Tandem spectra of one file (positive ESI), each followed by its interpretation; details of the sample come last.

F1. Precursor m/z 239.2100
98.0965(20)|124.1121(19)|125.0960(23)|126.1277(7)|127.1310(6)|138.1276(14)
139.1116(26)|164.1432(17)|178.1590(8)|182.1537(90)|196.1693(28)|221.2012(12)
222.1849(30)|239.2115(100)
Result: The ion is C14H27N2O+. (p = 0.95). Retention time: 46.2 min.

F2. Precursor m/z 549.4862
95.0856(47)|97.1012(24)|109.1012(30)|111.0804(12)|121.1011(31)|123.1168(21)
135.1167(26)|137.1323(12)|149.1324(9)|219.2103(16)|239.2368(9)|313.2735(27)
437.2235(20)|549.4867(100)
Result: Main product ions: 121.1011 C9H13+, 109.1012 C8H13+, 95.0856 C7H11+. Likely formula C35H66O5 ([M+H-H2O]+, ion C35H65O4+). Class: Glycerolipids. (p = 0.90). Retention time: 46.2 min.

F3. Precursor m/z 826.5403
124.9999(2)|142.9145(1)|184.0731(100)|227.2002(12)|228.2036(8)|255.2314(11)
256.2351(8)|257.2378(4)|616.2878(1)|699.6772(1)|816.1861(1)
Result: PC 40:10, C48H76NO8P, [M+H]+; phosphatidylcholine by its class-specific fragments. Sum composition; the individual chains are not resolved. Retention time: 46.3 min.

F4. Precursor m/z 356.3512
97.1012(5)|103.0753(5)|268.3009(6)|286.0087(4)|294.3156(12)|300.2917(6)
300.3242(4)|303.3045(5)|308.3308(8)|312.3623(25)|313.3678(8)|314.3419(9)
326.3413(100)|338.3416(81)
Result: Likely formula C22H45NO2 ([M+H]+, ion C22H46NO2+). (p = 0.95). Retention time: 46.4 min.
Ranked candidates for C22H45NO2 [M+H]+: 0.12 n-oleyldiethanolamine, CCCCCCCCC=CCCCCCCCCN(CCO)CCO; 0.88 other

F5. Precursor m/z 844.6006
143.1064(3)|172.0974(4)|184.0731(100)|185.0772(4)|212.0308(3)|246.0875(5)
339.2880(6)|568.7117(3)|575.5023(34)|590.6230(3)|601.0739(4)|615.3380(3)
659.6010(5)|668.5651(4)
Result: Likely formula C46H86NO10P ([M+H]+, ion C46H87NO10P+). (p = 0.90). Retention time: 46.5 min.

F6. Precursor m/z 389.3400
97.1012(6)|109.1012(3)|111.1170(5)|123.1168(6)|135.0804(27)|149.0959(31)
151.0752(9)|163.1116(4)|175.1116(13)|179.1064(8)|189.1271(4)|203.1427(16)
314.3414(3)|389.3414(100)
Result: Tentative composition C26H45O2+. (p = 0.77). Retention time: 46.8 min.

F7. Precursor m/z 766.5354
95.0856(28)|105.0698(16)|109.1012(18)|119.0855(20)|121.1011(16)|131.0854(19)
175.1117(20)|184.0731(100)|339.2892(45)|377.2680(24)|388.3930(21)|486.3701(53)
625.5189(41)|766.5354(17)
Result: Assigned ions: 486.3701 C27H53NO4P+, 339.2892 C21H39O3+, 184.0731 C5H15NO4P+, 95.0856 C7H11+. The ion is C43H77NO8P+. Class: Glycerophospholipids. (p = 0.99). Retention time: 47.0 min.

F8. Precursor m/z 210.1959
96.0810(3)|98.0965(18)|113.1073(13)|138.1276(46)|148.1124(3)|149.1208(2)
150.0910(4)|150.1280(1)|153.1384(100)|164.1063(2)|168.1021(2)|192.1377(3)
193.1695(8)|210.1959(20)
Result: Likely formula C12H23N3 ([M+H]+, ion C12H24N3+). (p = 0.85). Retention time: 47.1 min.

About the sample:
Sample origin: Homo sapiens
Mass spectrometer: LTQ Orbitrap Velos
Time: 12 h
Material: primary human airway epithelial cells
Treatment: mock infection
Method: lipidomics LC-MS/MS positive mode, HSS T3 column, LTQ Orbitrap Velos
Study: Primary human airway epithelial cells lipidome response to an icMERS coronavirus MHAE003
